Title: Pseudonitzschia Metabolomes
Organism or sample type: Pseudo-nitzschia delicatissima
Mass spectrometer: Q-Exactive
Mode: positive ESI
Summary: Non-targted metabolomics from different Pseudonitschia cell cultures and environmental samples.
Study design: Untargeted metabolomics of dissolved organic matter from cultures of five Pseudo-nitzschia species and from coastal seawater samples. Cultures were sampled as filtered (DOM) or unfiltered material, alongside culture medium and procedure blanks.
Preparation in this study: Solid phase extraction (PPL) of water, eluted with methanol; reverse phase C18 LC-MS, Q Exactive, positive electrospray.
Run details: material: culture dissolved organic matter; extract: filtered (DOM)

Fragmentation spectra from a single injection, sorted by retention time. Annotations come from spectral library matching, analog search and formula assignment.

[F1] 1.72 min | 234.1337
> 20 % at m/z 88.0758 [C4H10NO+],106.0864 [C4H12NO2+],216.1234 [C10H18NO4+ (H2O lost)],173.0810 [C8H13O4+ (C2H7NO lost)].
5–20 % at m/z 234.1331 [C10H20NO5+ (precursor)],198.1122 [C10H16NO3+ (2 H2O lost)],101.0598 [C5H9O2+],111.0442 [C6H7O2+],129.0549 [C6H9O3+],155.0702 [C8H11O3+ (C2H9NO2 lost)].
≤ 5 % at m/z 83.0494,216.0915,147.0653.
C10H20NO5+; most likely C10H19NO5 as [M+H]+. No structure assigned.
Chance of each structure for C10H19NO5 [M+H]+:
- 8% O=C(O)CCCCC(=O)OCCNCCO (in silico)
- 4% 6-[bis(2-hydroxyethyl)amino]-6-oxohexanoic acid, O=C(O)CCCCC(=O)N(CCO)CCO (in silico)
- 88% not listed

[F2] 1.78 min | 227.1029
> 20 % at m/z 116.0707 [C5H10NO2+],84.0446 [C4H6NO+],227.1034 [C10H15N2O4+ (precursor)].
5–20 % at m/z 181.0975 [C9H13N2O2+ (CH2O2 lost)],209.0927 [C10H13N2O3+ (H2O lost)],100.1122.
≤ 5 % at m/z 209.1655.
Tentative: PyroGlu-Pro (C10H14N2O4, [M+H]+), O=C1CCC(C(=O)N2CCCC2C(=O)O)N1, or a close isomer. Class: Organic acids and derivatives / Carboxylic acids and derivatives.

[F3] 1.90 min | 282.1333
> 20 % at m/z 282.1342 [C14H20NO5+ (precursor)],236.1283 [C13H18NO3+ (CH2O2 lost)].
5–20 % at m/z 178.0864 [C10H12NO2+],224.0921 [C11H14NO4+ (C3H6O lost)],194.1177 [C11H16NO2+ (C3H4O3 lost)],151.0755 [C9H11O2+],149.0963 [C10H13O+],123.0798 [C8H11O+],240.1233 [C12H18NO4+ (C2H2O lost)],191.1067 [C12H15O2+ (C2H5NO3 lost)].
≤ 5 % at m/z 124.0830,160.0758 [C10H10NO+],222.1126 [C12H16NO3+ (C2H4O2 lost)],105.0699 [C8H9+],218.1179 [C13H16NO2+ (CH2O2 + H2O lost)],176.1068 [C11H14NO+],264.1239 [C14H18NO4+ (H2O lost)],132.0810 [C9H10N+].
C14H20NO5+; most likely C14H19NO5 as [M+H]+. No structure assigned. Likely class: Carboxylic acids and derivatives.
Chance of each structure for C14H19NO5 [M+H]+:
- 22% CC(=O)C=CC=C(C)C1CNC(C(=O)O)C1CC(=O)O (in silico)
- 78% not listed

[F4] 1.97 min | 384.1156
> 20 % at m/z 252.0728 [C9H10N5O4+].
5–20 % at m/z 384.1155 [C14H18N5O8+ (precursor)],162.0776 [C7H8N5+],234.0622 [C9H8N5O3+],136.0618 [C5H6N5+ protonated adenine],192.0517 [C7H6N5O2+].
≤ 5 % at m/z 206.0674 [C8H8N5O2+],188.0569 [C8H6N5O+].
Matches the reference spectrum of S-N6-succinyladenosine. Formula C14H17N5O8, ion [M+H]+, structure C(C(=O)O)C(Nc1ncnc2c1ncn2C1OC(CO)C(O)C1O)C(=O)O. Isomers are not excluded. (Nucleosides, nucleotides, and analogues / Purine nucleosides)

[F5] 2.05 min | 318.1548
> 20 % at m/z 158.0815 [C7H12NO3+],80.0498 [C5H6N+],98.0602 [C5H8NO+],300.1432.
5–20 % at m/z 140.0707 [C7H10NO2+],111.0443 [C6H7O2+],129.0549 [C6H9O3+],122.0603 [C7H8NO+],182.0820 [C9H12NO3+],282.1335 [C14H20NO5+ (2 H2O lost)],83.0494 [C5H7O+].
≤ 5 % at m/z 228.1234,178.0874,273.1431.
Ion formula C14H24NO7+; adduct and structure open.

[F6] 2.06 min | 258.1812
> 20 % at m/z 114.0915 [C6H12NO+],241.1549 [C12H21N2O3+ (NH3 lost)].
5–20 % at m/z 128.0708 [C6H10NO2+],258.1804 [C12H24N3O3+ (precursor)],224.1290,96.0809 [C6H10N+],206.1179,131.1179 [C6H15N2O+].
≤ 5 % at m/z 100.0757 [C5H10NO+],240.0871,111.0442,213.1601,178.1230,212.0920.
C12H24N3O3+; most likely C12H23N3O3 as [M+H]+. No structure assigned.
Chance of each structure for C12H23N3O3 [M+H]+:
- 18% NC(=O)CCCCCNC(=O)CCCCC(N)=O (in silico)
- 82% not listed

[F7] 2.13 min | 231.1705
> 20 % at m/z 214.1441 [C11H20NO3+ (NH3 lost)],196.1334 [C11H18NO2+ (H2O + NH3 lost)],86.0966 [C5H12N+],186.1490 [C10H20NO2+ (CH3NO lost)],128.0707 [C6H10NO2+].
5–20 % at m/z 231.1704 [C11H23N2O3+ (precursor)],168.1384 [C10H18NO+ (CH5NO2 lost)],111.0442 [C6H7O2+],100.0757 [C5H10NO+],87.0807 [C5H11O+],104.1072 [C5H14NO+],140.0709,125.0598 [C7H9O2+].
≤ 5 % at m/z 167.0707,112.0757 [C6H10NO+],213.0751,171.0655,139.0754.
C11H23N2O3+; most likely C11H22N2O3 as [M+H]+. No structure assigned.
Chance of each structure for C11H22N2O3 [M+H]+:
- 14% NC(=O)CCCCC(=O)NCCCCCO (in silico)
- 86% not listed

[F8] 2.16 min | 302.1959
> 20 % at m/z 102.0915 [C5H12NO+],302.1963 [C15H28NO5+ (precursor)],123.1170 [C9H15+].
5–20 % at m/z 81.0701 [C6H9+],240.1234 [C12H18NO4+ (C3H10O lost)].
≤ 5 % at m/z 128.1071,84.0809,257.1504.
C15H28NO5+; most likely C15H27NO5 as [M+H]+. No structure assigned.
Chance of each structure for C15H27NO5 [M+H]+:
- 60% CC1(C)CC(OC(=O)CCC(=O)O)CC(C)(C)N1CCO
- 5% CC1(C)CC(O)CC(C)(C)N1CCOC(=O)CCC(=O)O
- 4% CCON1C(C)(C)CC(OC(=O)CCC(=O)O)CC1(C)C
- 3% CC(O)N1C(C)(C)CC(OC(=O)CCC(=O)O)CC1(C)C
- 28% not listed

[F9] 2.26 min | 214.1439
> 20 % at m/z 214.1439 [C11H20NO3+ (precursor)],136.1122 [C9H14N+ (C2H6O3 lost)],196.1334 [C11H18NO2+ (H2O lost)].
5–20 % at m/z 119.0856 [C9H11+ (C2H9NO3 lost)],154.1228 [C9H16NO+ (C2H4O2 lost)],133.1013 [C10H13+ (CH7NO3 lost)],142.0865 [C7H12NO2+ (C4H8O lost)].
≤ 5 % at m/z 178.1227 [C11H16NO+ (2 H2O lost)],86.0966 [C5H12N+],88.0394 [C3H6NO2+],93.0700 [C7H9+],91.0544 [C7H7+],152.0708 [C8H10NO2+ (C3H10O lost)],105.0700 [C8H9+],95.0855 [C7H11+],154.0500,196.0965,82.0653 [C5H8N+].
Ion formula C11H20NO3+; adduct and structure open.

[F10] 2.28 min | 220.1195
> 20 % at m/z 136.0620 [C5H6N5+ protonated adenine],220.1191 [C10H14N5O+ (precursor)].
5–20 % at m/z 202.1084 [C10H12N5+ (H2O lost)],185.0823 [C10H9N4+ (H2O + NH3 lost)].
≤ 5 % at m/z 148.0620.
Zeatin, CC(=CCNc1nc[nH]c2ncnc1-2)CO; C10H13N5O, [M+H]+. No standard was run.
Chance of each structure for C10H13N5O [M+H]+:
- 93% Zeatin, CC(=CCNc1nc[nH]c2ncnc1-2)CO
- 7% not listed

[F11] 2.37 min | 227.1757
> 20 % at m/z 227.1759 [C12H23N2O2+ (precursor)],209.1652 [C12H21N2O+ (H2O lost)],100.1122 [C6H14N+].
5–20 % at m/z 96.0809 [C6H10N+],114.0915 [C6H12NO+].
≤ 5 % at m/z 167.0706,121.0647 [C8H9O+],163.0753,113.1074 [C6H13N2+],79.0545 [C6H7+],128.0707 [C6H10NO2+ (C6H13N lost)],135.0804 [C9H11O+ (C3H12N2O lost)],97.0649 [C6H9O+],149.0598,209.0817,181.0860,139.0752 [C8H11O2+ (C4H12N2 lost)],111.0440 [C6H7O2+].
Ion formula C12H23N2O2+; adduct and structure open.

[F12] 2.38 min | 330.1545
> 20 % at m/z 312.1436 [C15H22NO6+ (H2O lost)],266.1388 [C14H20NO4+ (CH2O2 + H2O lost)],248.1283 [C14H18NO3+ (CH6O4 lost)],294.1339 [C15H20NO5+ (2 H2O lost)],330.1540 [C15H24NO7+ (precursor)],202.1237 [C13H16NO+],148.0614 [C5H10NO4+],220.1333 [C13H18NO2+],166.0615,200.0917 [C9H14NO4+].
5–20 % at m/z 276.1222 [C15H18NO4+ (3 H2O lost)],230.1191,198.0899,160.0620,152.0707 [C8H10NO2+],119.0858 [C9H11+],123.0806 [C8H11O+],135.0542.
Ion formula C15H24NO7+; adduct and structure open.

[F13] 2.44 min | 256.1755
> 20 % at m/z 89.0598 [C4H9O2+],239.1492 [C10H23O6+ (NH3 lost)],133.0860 [C6H13O3+].
5–20 % at m/z 177.1125 [C8H17O4+ (C2H9NO2 lost)],151.0968 [C6H15O4+].
≤ 5 % at m/z 195.1225 [C8H19O5+ (C2H7NO lost)],107.0704,107.0490.
pentaethylene glycol, OCCOCCOCCOCCOCCO; C10H22O6, [M+NH4]+. No standard was run. Likely class: Organooxygen compounds.
Chance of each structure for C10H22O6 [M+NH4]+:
- 91% pentaethylene glycol, OCCOCCOCCOCCOCCO
- 9% not listed

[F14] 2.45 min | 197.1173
> 20 % at m/z 141.0548 [C7H9O3+ (C4H8 lost)],95.0492 [C6H7O+],179.1066 [C11H15O2+ (H2O lost)],133.1013 [C10H13+ (CH2O2 + H2O lost)].
5–20 % at m/z 197.1153 [C11H17O3+ (precursor)],137.0964 [C9H13O+ (C2H4O2 lost)],119.0857 [C9H11+ (C2H6O3 lost)],109.1013 [C8H13+ (C3H4O3 lost)],135.1168 [C10H15+ (CH2O3 lost)],161.0962 [C11H13O+ (2 H2O lost)],93.0701 [C7H9+],107.0857 [C8H11+ (C3H6O3 lost)],139.0756 [C8H11O2+ (C3H6O lost)],138.0662,151.1117 [C10H15O+ (CH2O2 lost)].
≤ 5 % at m/z 137.0600,99.0441,109.0649 [C7H9O+ (C4H8O2 lost)].
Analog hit: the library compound | C=CCc1cc(OC)c(O)cc1C | [M+H]+ | delta +18.0106 | +H2O. Ion formula C11H17O3+. Treat the relationship as a lead only.

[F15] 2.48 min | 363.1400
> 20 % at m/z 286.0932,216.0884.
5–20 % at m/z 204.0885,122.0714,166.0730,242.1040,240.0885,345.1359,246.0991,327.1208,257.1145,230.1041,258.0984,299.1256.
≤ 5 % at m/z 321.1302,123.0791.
Unassigned.

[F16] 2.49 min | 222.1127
> 20 % at m/z 222.1129 [C12H16NO3+ (precursor)],204.1021 [C12H14NO2+ (H2O lost)],176.1071 [C11H14NO+ (CH2O2 lost)].
5–20 % at m/z 147.0679 [C9H9NO+•],161.0840.
≤ 5 % at m/z 178.1230 [C11H16NO+ (CO2 lost)],148.0759 [C9H10NO+ (C3H6O2 lost)],204.0645,163.0756,160.0758.
C12H16NO3+; most likely C12H15NO3 as [M+H]+. No structure assigned.

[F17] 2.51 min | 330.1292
> 20 % at m/z 166.0614 [C7H8N3O2+],198.0875 [C8H12N3O3+],84.0559 [C3H6N3+].
5–20 % at m/z 135.0539,160.0623,203.1166,148.0617,138.0663 [C6H8N3O+],115.0390 [C5H7O3+].
≤ 5 % at m/z 202.1091,138.0550,188.0936,128.0452,294.1054,259.0746,133.0498,162.0661.
C13H20N3O7+; most likely C13H19N3O7 as [M+H]+. No structure assigned. Likely class: Pyrimidine nucleosides.
Chance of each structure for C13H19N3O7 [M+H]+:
- 12% COC(=O)CCC(=O)c1ncn(C2OC(CO)C(O)C2O)c1N (in silico)
- 88% not listed

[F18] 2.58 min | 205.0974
> 20 % at m/z 188.0708 [C11H10NO2+ (NH3 lost)],146.0602 [C9H8NO+ (C2H5NO lost)].
5–20 % at m/z 144.0809 [C10H10N+ (CH3NO2 lost)],118.0652 [C8H8N+ (C3H5NO2 lost)],159.0919 [C10H11N2+ (CH2O2 lost)].
≤ 5 % at m/z 205.0991 [C11H13N2O2+ (precursor)],170.0602 [C11H8NO+ (H2O + NH3 lost)],132.0811 [C9H10N+ (C2H3NO2 lost)].
Neutral formula C11H12N2O2 ([M+H]+); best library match Tryptophan, SMILES NC(Cc1c[nH]c2ccccc12)C(=O)O. Ambiguous: O=C(O)CNCc1c[nH]c2ccccc12 fits too.

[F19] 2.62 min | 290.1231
> 20 % at m/z 138.0551 [C7H8NO2+],144.0657 [C6H10NO3+].
5–20 % at m/z 168.0658 [C8H10NO3+],126.0551 [C6H8NO2+],186.0765 [C8H12NO4+],231.1239 [C11H19O5+ (CHNO2 lost)],96.0446 [C5H6NO+].
≤ 5 % at m/z 98.0601 [C5H8NO+],84.0445,272.1037.
Ion formula C12H20NO7+; adduct and structure open. Likely class: Organooxygen compounds.

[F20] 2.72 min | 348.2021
> 20 % at m/z 312.1801 [C16H26NO5+ (2 H2O lost)],330.1912 [C16H28NO6+ (H2O lost)],348.2026 [C16H30NO7+ (precursor)].
5–20 % at m/z 294.1695 [C16H24NO4+ (3 H2O lost)],190.1077 [C8H16NO4+],172.0971 [C8H14NO3+].
≤ 5 % at m/z 98.0602 [C5H8NO+],197.1031,120.0810,79.0545,223.0834,138.0664,267.0866,94.0654,154.0867,276.1604.
C16H30NO7+; most likely C16H29NO7 as [M+H]+. No structure assigned.
